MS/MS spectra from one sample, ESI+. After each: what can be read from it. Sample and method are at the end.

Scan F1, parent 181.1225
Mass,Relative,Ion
181.1225,100,precursor
163.1119,25,C11H15O+
153.1278,2,C10H17O+
145.1012,7,C11H13+
139.0756,5,C8H11O2+
135.1170,29,C10H15+
125.0598,2,C7H9O2+
123.0810,3,C8H11O+
121.1015,10,C9H13+
121.0648,2,C8H9O+
116.9723,3,
109.1015,2,C8H13+
107.0859,14,C8H11+
95.0861,8,C7H11+
93.0705,6,C7H9+
83.0860,2,C6H11+
81.0705,3,C6H9+
59.0498,2,C3H7O+
Result: Level 2: Dihydroactinidiolide | C11H16O2 | [M+H]+ | CC1(C)CCCC2(C)OC(=O)C=C12. Belongs to Organoheterocyclic compounds / Benzofurans. It comes off at 428 s.

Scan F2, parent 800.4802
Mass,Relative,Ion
443.4272,3,
243.1598,5,C13H23O4+
174.1127,41,C8H16NO3+
156.1016,3,C8H14NO2+
132.1022,11,C6H14NO2+
116.0709,4,C5H10NO2+
109.0652,100,C7H9O+
99.0810,10,C6H11O+
98.0969,6,C6H12N+
88.0763,13,C4H10NO+
87.0446,3,C4H7O2+
83.0498,23,C5H7O+
81.0703,5,C6H9+
71.0861,7,C5H11+
Result: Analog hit: Turimycin H-5 | COC1C(O)CC(=O)OC(C)CC=CC=CC(O)C(C)CC(CC=O)C1OC1OC(C)C(OC2CC(C)(O)C(OC(=O)CC(C)C)C(C)O2)C(N(C)C)C1O | [M+H]+ | delta +14.0157 | +CH2. That gives C41H69NO14 ([M+H]+). Most simply one more CH2 (methylated form or homolog), position undetermined. Treat the relationship as a lead only. It comes off at 429 s.

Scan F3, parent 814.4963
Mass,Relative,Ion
257.1755,7,C14H25O4+
174.1126,40,C8H16NO3+
156.1022,5,C8H14NO2+
132.1025,4,C6H14NO2+
116.0716,4,C5H10NO2+
113.0963,4,C7H13O+
109.0652,100,C7H9O+
98.0967,4,C6H12N+
95.0861,18,
88.0762,8,C4H10NO+
83.0498,22,C5H7O+
81.0705,4,C6H9+
Result: Level 3: related to the [M+H]+ ion of Turimycin H-5, COC1C(O)CC(=O)OC(C)CC=CC=CC(O)C(C)CC(CC=O)C1OC1OC(C)C(OC2CC(C)(O)C(OC(=O)CC(C)C)C(C)O2)C(N(C)C)C1O, with +C2H4 (+28.0313 Da). Ion C42H72NO14+, neutral C42H71NO14. The formula is firmer than the structure. It comes off at 432 s.

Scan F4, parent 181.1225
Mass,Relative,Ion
181.1224,100,precursor
163.1119,26,C11H15O+
145.1010,7,C11H13+
139.0753,7,C8H11O2+
135.1170,33,C10H15+
125.0598,2,C7H9O2+
123.0806,3,C8H11O+
121.1015,10,C9H13+
119.0859,2,C9H11+
116.9727,9,
111.9681,2,
107.0860,16,C8H11+
95.0860,8,C7H11+
93.0704,7,C7H9+
81.0703,4,C6H9+
79.0550,2,C6H7+
67.0550,2,C5H7+
59.0497,4,C3H7O+
Result: Putatively Dihydroactinidiolide (C11H16O2, [M+H]+): CC1(C)CCCC2(C)OC(=O)C=C12. Compound class: Organoheterocyclic compounds / Benzofurans. It comes off at 433 s.

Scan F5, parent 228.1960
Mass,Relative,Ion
204.9674,12,
181.9523,13,
175.1486,25,C13H19+
163.9402,14,
128.9507,13,
123.1173,11,C9H15+
119.0858,9,C9H11+
109.1014,50,C8H13+
97.1018,19,C7H13+
95.0861,100,C7H11+
83.0861,36,C6H11+
81.0705,37,C6H9+
72.9377,10,
69.0705,18,C5H9+
67.0551,27,C5H7+
57.0708,9,C4H9+
55.9352,12,
55.0551,26,C4H7+
Result: Ion formula C13H26NO2+; adduct and structure open. It comes off at 440 s.

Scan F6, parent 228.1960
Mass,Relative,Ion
193.1587,12,C13H21O+
175.1482,34,C13H19+
147.1171,7,C11H15+
133.1013,12,C10H13+
123.1171,9,C9H15+
119.0856,11,C9H11+
111.0807,7,C7H11O+
109.1015,54,C8H13+
107.0860,7,C8H11+
97.1016,24,C7H13+
97.0652,9,C6H9O+
95.0860,100,C7H11+
93.0704,8,C7H9+
83.0861,43,C6H11+
81.0704,40,C6H9+
69.0705,23,C5H9+
67.0549,33,C5H7+
55.0550,17,C4H7+
Result: Ion formula C13H26NO2+; adduct and structure open. Likely class: Fatty Acyls. It comes off at 451 s.

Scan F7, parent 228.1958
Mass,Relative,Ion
218.0320,12,
193.1588,11,C13H21O+
175.1483,32,C13H19+
149.1329,6,C11H17+
147.1168,8,C11H15+
133.1012,17,C10H13+
123.1173,9,C9H15+
119.0857,11,C9H11+
109.1016,54,C8H13+
97.1017,27,C7H13+
97.0650,7,C6H9O+
95.0860,100,C7H11+
93.0705,12,C7H9+
83.0861,49,C6H11+
81.0704,41,C6H9+
69.0705,21,C5H9+
67.0549,36,C5H7+
55.0550,19,C4H7+
Result: Ion formula C13H26NO2+; adduct and structure open. Likely class: Fatty Acyls. It comes off at 457 s.

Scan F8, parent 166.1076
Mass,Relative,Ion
166.1076,100,precursor
156.9573,5,
148.0399,6,
143.0023,18,
142.9788,8,
142.9669,30,
139.9818,3,
133.9746,7,
128.9867,10,
122.0815,4,C4H12NO3+
118.0866,77,C5H12NO2+
116.9724,7,
115.9647,17,
114.9709,4,
84.9601,9,
74.0604,10,C3H8NO+
58.0659,3,C3H8N+
56.0502,8,C3H6N+
Result: Ion formula C6H16NO4+; adduct and structure open. It comes off at 482 s.
Structure candidates for C6H15NO4 [M+H]+, most likely first: 48% 2-hydroxy-N,N-bis(2-hydroxyethyl)ethanamine oxide, [O-][N+](CCO)(CCO)CCO; 52% none of these

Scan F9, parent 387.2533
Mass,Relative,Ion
387.2531,100,precursor
369.2438,19,C24H33O3+
351.2329,23,C24H31O2+
303.3294,6,
255.2117,25,C19H27+
161.1329,16,C12H17+
159.1172,12,C12H15+
147.1168,16,C11H15+
145.1015,8,C11H13+
135.1172,12,C10H15+
133.1014,9,C10H13+
131.0864,8,C10H11+
121.1016,10,C9H13+
119.0859,6,C9H11+
107.0860,18,C8H11+
95.0860,9,C7H11+
93.0703,9,C7H9+
81.0706,10,C6H9+
Result: C24H34O4, seen as [M+H]+. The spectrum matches Bufalin, CC12CCC(O)CC1CCC1C2CCC2(C)C(c3ccc(=O)oc3)CCC12O (MSI level 2). Belongs to Lipids and lipid-like molecules > Steroids and steroid derivatives. It comes off at 483 s.

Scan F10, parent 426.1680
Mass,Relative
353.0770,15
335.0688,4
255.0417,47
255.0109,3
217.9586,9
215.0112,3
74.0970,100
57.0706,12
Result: Unassigned. It comes off at 489 s.

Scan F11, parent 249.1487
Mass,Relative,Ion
249.1484,100,precursor
231.1384,15,C15H19O2+
225.9152,7,
207.1380,42,C13H19O2+
203.1422,5,
193.0858,5,C11H13O3+
189.1280,11,C13H17O+
179.0705,19,C10H11O3+
161.1331,4,C12H17+
147.1173,20,C11H15+
147.0791,5,
123.1173,8,C9H15+
121.1014,17,C9H13+
119.0863,4,C9H11+
113.0240,19,C5H5O3+
95.0859,8,C7H11+
71.0133,5,C3H3O2+
69.0705,8,C5H9+
Result: Ion formula C15H21O3+; adduct and structure open. It comes off at 489 s.

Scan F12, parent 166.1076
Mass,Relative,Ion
166.1077,100,precursor
156.1839,3,
143.0024,13,
142.9786,9,
142.9671,31,
133.9746,4,
128.9869,12,
127.0210,4,
122.0819,4,C4H12NO3+
118.0866,82,C5H12NO2+
116.9721,7,
115.9645,26,
84.9604,8,
83.9300,4,
74.0607,9,C3H8NO+
63.0424,3,
58.0657,5,C3H8N+
56.0501,9,C3H6N+
Result: Ion formula C6H16NO4+; adduct and structure open. It comes off at 489 s.
Structure candidates for C6H15NO4 [M+H]+, most likely first: 48% 2-hydroxy-N,N-bis(2-hydroxyethyl)ethanamine oxide, [O-][N+](CCO)(CCO)CCO; 52% none of these

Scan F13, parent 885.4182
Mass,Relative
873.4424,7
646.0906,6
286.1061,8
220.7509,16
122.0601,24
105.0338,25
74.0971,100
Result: Unknown. It comes off at 524 s.

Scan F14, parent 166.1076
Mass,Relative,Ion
166.1076,100,precursor
156.9582,5,
143.0026,13,
142.9782,6,
142.9669,34,
133.9748,9,
128.9871,8,
118.0866,86,C5H12NO2+
116.9723,8,
115.9643,21,
113.0327,3,
104.1132,3,
84.9601,10,
74.0607,8,C3H8NO+
58.0660,4,C3H8N+
56.0503,12,C3H6N+
Result: Ion formula C6H16NO4+; adduct and structure open. It comes off at 536 s.
Structure candidates for C6H15NO4 [M+H]+, most likely first: 48% 2-hydroxy-N,N-bis(2-hydroxyethyl)ethanamine oxide, [O-][N+](CCO)(CCO)CCO; 52% none of these

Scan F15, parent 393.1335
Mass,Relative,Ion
393.1332,12,precursor
378.1081,4,
365.1385,100,C22H21O5+
362.1134,4,
361.1085,5,C22H17O5+
350.1145,5,
349.1070,4,C21H17O5+
347.1289,4,C22H19O4+
347.0895,3,
335.0916,11,C20H15O5+
333.1127,8,C21H17O4+
191.0704,16,C11H11O3+
Result: Tephrosin, C23H22O7, [M+H-H2O]+, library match (level 2). SMILES COc1cc2c(cc1OC)C1(O)C(=O)c3ccc4c(c3OC1CO2)C=CC(C)(C)O4 Alternative with the same formula: Sarcolobine (COc1cc2c(cc1OC)C1(O)C(=O)c3ccc4c(c3OC1CO2)C1C(O4)C1(C)C). Class: Phenylpropanoids and polyketides / Isoflavonoids. It comes off at 543 s.

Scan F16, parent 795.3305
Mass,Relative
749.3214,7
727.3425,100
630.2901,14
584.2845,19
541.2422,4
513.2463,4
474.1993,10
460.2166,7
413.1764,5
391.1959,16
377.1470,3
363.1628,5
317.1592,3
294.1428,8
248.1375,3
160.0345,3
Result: Unknown. It comes off at 561 s.

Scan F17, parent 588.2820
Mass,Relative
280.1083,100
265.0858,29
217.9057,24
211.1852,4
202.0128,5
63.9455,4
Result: No confident match or formula. It comes off at 568 s.

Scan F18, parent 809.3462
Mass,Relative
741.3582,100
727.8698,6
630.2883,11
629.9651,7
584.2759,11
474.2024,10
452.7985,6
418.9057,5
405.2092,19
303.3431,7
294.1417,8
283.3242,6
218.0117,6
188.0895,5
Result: No confident match or formula. It comes off at 572 s.

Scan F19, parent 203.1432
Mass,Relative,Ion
203.1433,100,precursor
185.1326,31,C14H17+
170.1091,19,C13H14+•
161.0961,16,C11H13O+
159.1169,37,C12H15+
157.1014,46,C12H13+
145.1012,29,C11H13+
143.0856,26,C11H11+
133.1014,18,C10H13+
131.0856,17,C10H11+
119.0858,33,C9H11+
107.0860,19,C8H11+
105.0704,27,C8H9+
97.0653,18,C6H9O+
95.0860,16,C7H11+
95.0497,36,C6H7O+
81.0705,14,C6H9+
69.0705,57,C5H9+
Result: Ion formula C14H19O+; adduct and structure open. It comes off at 576 s.

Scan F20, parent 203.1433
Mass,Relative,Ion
203.1432,100,precursor
185.1325,32,C14H17+
175.1484,15,C13H19+
170.1092,19,C13H14+•
159.1170,37,C12H15+
157.1014,48,C12H13+
145.1015,26,C11H13+
143.0858,29,C11H11+
133.1014,20,C10H13+
131.0858,15,C10H11+
119.0859,35,C9H11+
107.0859,19,C8H11+
105.0703,23,C8H9+
97.0652,20,C6H9O+
95.0861,16,C7H11+
95.0497,31,C6H7O+
81.0705,14,C6H9+
69.0705,50,C5H9+
Result: Ion formula C14H19O+; adduct and structure open. It comes off at 581 s.

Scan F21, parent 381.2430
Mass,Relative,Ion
381.2467,32,precursor
199.1482,35,C15H19+
183.1170,27,C14H15+
171.1175,21,C13H15+
157.1008,15,C12H13+
151.1118,16,C10H15O+
147.1167,16,C11H15+
145.1012,16,C11H13+
121.1013,16,C9H13+
119.0862,14,C9H11+
111.0806,19,C7H11O+
109.1015,15,C8H13+
109.0650,27,C7H9O+
107.0861,28,C8H11+
95.0861,18,C7H11+
93.0703,15,C7H9+
83.0498,65,C5H7O+
69.0705,100,C5H9+
Result: Ion formula C25H33O3+; adduct and structure open. It comes off at 583 s.

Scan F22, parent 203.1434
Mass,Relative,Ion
203.1432,100,precursor
185.1325,15,C14H17+
175.1490,9,C13H19+
170.1091,9,C13H14+•
161.0961,14,C11H13O+
159.1166,17,C12H15+
157.1013,19,C12H13+
147.1168,13,C11H15+
145.1012,13,C11H13+
143.0854,10,C11H11+
133.1008,11,C10H13+
119.0858,23,C9H11+
109.0651,10,C7H9O+
107.0857,12,C8H11+
105.0699,11,C8H9+
95.0858,12,C7H11+
81.0702,9,C6H9+
69.0706,22,C5H9+
Result: Ion formula C14H19O+; adduct and structure open. It comes off at 587 s.

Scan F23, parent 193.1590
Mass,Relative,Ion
193.1589,85,precursor
175.1482,12,C13H19+
137.0962,100,C9H13O+
135.1169,18,C10H15+
133.1011,14,C10H13+
123.0809,9,C8H11O+
119.0857,18,C9H11+
109.1016,45,C8H13+
109.0652,7,C7H9O+
107.0858,25,C8H11+
95.0860,31,C7H11+
95.0495,9,C6H7O+
93.0703,13,C7H9+
83.0860,11,C6H11+
81.0704,11,C6H9+
69.0704,14,C5H9+
67.0549,10,C5H7+
57.0707,11,C4H9+
Result: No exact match. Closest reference: 2,4,7,9-Tetramethyl-5-decyne-4,7-diol, CC(C)CC(C)(O)C#CC(C)(O)CC(C)C ([M+H-H2O]+ 209.1900), shifted by -16.0313 (-CH4). Ion formula C13H21O+. Treat the relationship as a lead only. It comes off at 588 s.

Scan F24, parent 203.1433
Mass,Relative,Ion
203.1430,100,precursor
185.1329,21,C14H17+
161.0964,15,C11H13O+
159.1173,10,C12H15+
157.1014,15,C12H13+
145.1016,10,C11H13+
143.0855,13,C11H11+
133.1015,12,C10H13+
131.0852,7,C10H11+
121.1016,8,C9H13+
119.0856,16,C9H11+
107.0857,8,C8H11+
105.0701,10,C8H9+
95.0858,7,C7H11+
95.0498,8,C6H7O+
93.0703,7,C7H9+
81.0707,10,C6H9+
69.0706,15,C5H9+
Result: Ion formula C14H19O+; adduct and structure open. It comes off at 593 s.

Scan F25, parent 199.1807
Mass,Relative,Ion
199.1805,27,precursor
146.9612,3,
128.9507,4,
100.0762,30,C5H10NO+
83.0861,8,C6H11+
74.0971,100,C4H12N+
72.0448,5,C3H6NO+
69.0706,3,
55.0550,4,
Result: Ion C11H23N2O+, likely [M+H]+ of C11H22N2O; structure open. Likely class: Organic carbonic acids and derivatives. It comes off at 593 s.
Structure candidates for C11H22N2O [M+H]+, most likely first: 20% 3-cyclohexyl-1,1-diethylurea, CCN(CC)C(=O)NC1CCCCC1; 80% none of these

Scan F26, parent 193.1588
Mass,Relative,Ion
193.1587,78,precursor
175.1483,14,C13H19+
137.0962,100,C9H13O+
135.1169,19,C10H15+
133.1010,16,C10H13+
123.1173,8,C9H15+
123.0808,17,C8H11O+
119.0859,20,C9H11+
109.1014,53,C8H13+
109.0650,8,C7H9O+
107.0858,10,C8H11+
95.0859,20,C7H11+
93.0702,9,C7H9+
83.0860,14,C6H11+
81.0705,13,C6H9+
69.0703,10,C5H9+
67.0547,10,C5H7+
57.0705,8,C4H9+
Result: Ion C13H21O+, likely [M+H]+ of C13H20O; structure open. It comes off at 602 s.
Structure candidates for C13H20O [M+H]+, most likely first: 29% beta-ionone, CC(=O)C=CC1=C(C)CCCC1(C)C; 4% 2-methyl-3-(2,6,6-trimethylcyclohex-2-en-1-yl)prop-2-enal, CC(C=O)=CC1C(C)=CCCC1(C)C; 4% 3a,6-dimethyl-6a-propan-2-yl-3,4-dihydro-1H-pentalen-2-one, CC1=CCC2(C)CC(=O)CC12C(C)C; 3% CC(C)=C1CCC2(C)CC(=O)CC12C; 60% none of these

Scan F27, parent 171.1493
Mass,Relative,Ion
171.1493,89,precursor
100.1123,9,C6H14N+
89.0715,100,C3H9N2O+
83.0863,23,C6H11+
72.0451,91,C3H6NO+
55.0549,6,C4H7+
Result: Ion C9H19N2O+, likely [M+H]+ of C9H18N2O; structure open. It comes off at 603 s.
Structure candidates for C9H18N2O [M+H]+, most likely first: 15% 3-Cyclohexyl-1,1-dimethylurea, CN(C)C(=O)NC1CCCCC1; 85% none of these

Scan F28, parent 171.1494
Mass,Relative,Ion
171.1493,95,precursor
100.1127,9,C6H14N+
89.0715,100,C3H9N2O+
83.0861,24,C6H11+
72.0450,92,C3H6NO+
55.0549,9,C4H7+
Result: Ion C9H19N2O+, likely [M+H]+ of C9H18N2O; structure open. It comes off at 609 s.
Structure candidates for C9H18N2O [M+H]+, most likely first: 15% 3-Cyclohexyl-1,1-dimethylurea, CN(C)C(=O)NC1CCCCC1; 85% none of these

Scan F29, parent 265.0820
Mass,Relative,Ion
265.0821,11,precursor
237.0870,100,C11H13N2O4+
191.0816,14,C10H11N2O2+
164.0343,10,C8H6NO3+
154.0499,5,C7H8NO3+
146.0238,5,
136.0394,52,C7H6NO2+
Result: Ion formula C12H13N2O5+; adduct and structure open. It comes off at 609 s.

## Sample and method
Mass spectrometer: Q Exactive HF
Preparation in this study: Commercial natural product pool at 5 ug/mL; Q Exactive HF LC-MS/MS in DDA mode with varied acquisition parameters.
This injection: method: DDA, isotope exclusion on; material: commercial natural products pool; dose: 5 ug/mL
Dataset: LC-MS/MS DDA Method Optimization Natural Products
